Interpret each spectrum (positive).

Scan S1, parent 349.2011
strong (>30%): 109.0649 [C7H9O+] 151.0755 [C9H11O2+] 163.1119 [C11H15O+] 167.0705 [C9H11O3+] 181.1225 [C11H17O2+] 209.1172 [C12H17O3+] 224.1410 [C13H20O3+•] 349.2020 [C20H29O5+ precursor]
medium (5-30%): 81.0701 [C6H9+] 83.0493 [C5H7O+] 95.0492 [C6H7O+] 97.0649 [C6H9O+] 107.0856 [C8H11+] 121.1013 [C9H13+] 123.0805 [C8H11O+] 125.0598 [C7H9O2+] 145.1012 [C11H13+] 169.0861 [C9H13O3+] 173.0964 [C12H13O+] 187.1118 [C13H15O+] 191.1068 [C12H15O2+] 205.1224 [C13H17O2+] 206.1303 [C13H18O2+•] 223.1328 [C13H19O3+] 285.1225 296.0999 331.1552 331.1913 [C20H27O4+ loss of H2O]
Annotation: The ion is C20H29O5+. Confidence 1.00. tR 5.6 min.

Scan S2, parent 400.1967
strong (>30%): 273.1487 [C17H21O3+] 301.1435 [C18H21O4+ loss of CH9NO4] 319.1542 [C18H23O5+ loss of CH7NO3] 329.1385 [C19H21O5+ loss of H9NO3] 337.1650 [C18H25O6+ loss of CH5NO2] 347.1490 [C19H23O6+ loss of 2 H2O + NH3] 365.1595 [C19H25O7+ loss of H2O + NH3] 383.1703 [C19H27O8+ loss of NH3]
medium (5-30%): 203.1065 [C13H15O2+] 215.1672 [C15H21N+•] 217.1223 [C14H17O2+] 231.1380 [C15H19O2+] 241.1228 [C16H17O2+] 245.1175 255.1387 [C17H19O2+] 259.1333 [C16H19O3+] 277.1437 [C16H21O4+] 283.1331 [C18H19O3+] 287.1281 [C17H19O4+] 291.1233 [C16H19O5+] 291.1596 [C17H23O4+] 305.1385 [C17H21O5+ loss of C2H9NO3] 319.1177 [C17H19O6+ loss of C2H11NO2] 329.1754 337.1277 [C17H21O7+ loss of C2H9NO] 347.1866 365.1221 383.1321
Annotation: The ion is C19H30NO8+. Confidence 1.00. tR 5.6 min.

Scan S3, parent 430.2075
strong (>30%): 271.1330 [C17H19O3+] 285.1487 [C18H21O3+] 303.1230 [C17H19O5+] 303.1593 [C18H23O4+] 313.1433 [C19H21O4+] 317.1382 [C18H21O5+] 331.1543 [C19H23O5+ loss of CH9NO4] 335.1495 [C18H23O6+ loss of C2H9NO3] 349.1276 [C18H21O7+ loss of C2H11NO2] 349.1650 [C19H25O6+ loss of CH7NO3] 359.1491 [C20H23O6+ loss of H9NO3] 367.1384 [C18H23O8+ loss of C2H9NO] 367.1760 [C19H27O7+ loss of CH5NO2] 377.1214 377.1600 [C20H25O7+ loss of 2 H2O + NH3] 395.1320 395.1704 [C20H27O8+ loss of H2O + NH3]
medium (5-30%): 107.0854 [C8H11+] 109.0650 [C7H9O+] 161.0965 [C11H13O+] 215.1069 [C14H15O2+] 229.1230 [C15H17O2+] 257.1181 275.1281 289.1438 [C17H21O4+] 299.1280 [C18H19O4+] 353.1599 [C18H25O7+ loss of C2H7NO2] 413.1903
Annotation: C20H32NO9+; most likely C20H28O9 as [M+NH4]+. No structure assigned. Confidence 0.96. tR 5.6 min.

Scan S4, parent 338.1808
strong (>30%): 129.0183 [C5H5O4+] 185.0810 [C9H13O4+]
medium (5-30%): 99.0442 [C5H7O2+] 147.0289 [C5H7O5+] 203.0914 [C9H15O5+] 303.1230 303.1593 321.1335 321.1703
weak (<5%): 93.0699 111.0077 [C5H3O3+] 123.0806 157.0133 [C6H5O5+] 159.0805 175.1115 219.1009 229.1226 243.1382 249.0969 257.1176 257.1541 265.1071 275.1281 275.1641 285.1127 285.1485 306.2423 320.1521
Annotation: C14H28NO8+; most likely C14H24O8 as [M+NH4]+. No structure assigned. Confidence 0.96. tR 5.7 min.

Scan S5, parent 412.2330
strong (>30%): 175.1118 [C12H15O+] 192.1384 [C12H18NO+] 193.1224 [C12H17O2+] 210.1491 [C12H20NO2+] 377.1606 394.2240 [C21H32NO6+ loss of H2O] 412.2356 [C21H34NO7+ precursor]
medium (5-30%): 81.0701 [C6H9+] 97.0648 [C6H9O+] 109.0649 [C7H9O+] 116.1070 [C6H14NO+] 133.1012 [C10H13+] 139.0754 [C8H11O2+] 147.1169 [C11H15+] 156.1022 [C8H14NO2+] 164.1436 [C11H18N+] 165.1275 [C11H17O+] 211.1330 [C12H19O3+] 214.1076 [C10H16NO4+] 285.1489 [C18H21O3+] 313.1441 [C19H21O4+ loss of C2H13NO3] 331.1546 [C19H23O5+ loss of C2H11NO2] 348.2175 [C20H30NO4+ loss of CH2O2 + H2O] 349.1655 [C19H25O6+ loss of C2H9NO] 359.1496 366.2284 [C20H32NO5+ loss of CH2O2] 376.2143 395.1704
Annotation: Tentative composition C21H34NO7+. Confidence 0.88. tR 5.7 min.

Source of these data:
Source given for the study: environmental samples
Acquired on: Q Exactive
Study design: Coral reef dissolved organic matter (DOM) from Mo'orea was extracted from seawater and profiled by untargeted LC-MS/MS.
Material: seawater DOM (PPL extract)
Setting: coral reef, Mo'orea
Method: Q Exactive LC-MS/MS, PPL extract
Project: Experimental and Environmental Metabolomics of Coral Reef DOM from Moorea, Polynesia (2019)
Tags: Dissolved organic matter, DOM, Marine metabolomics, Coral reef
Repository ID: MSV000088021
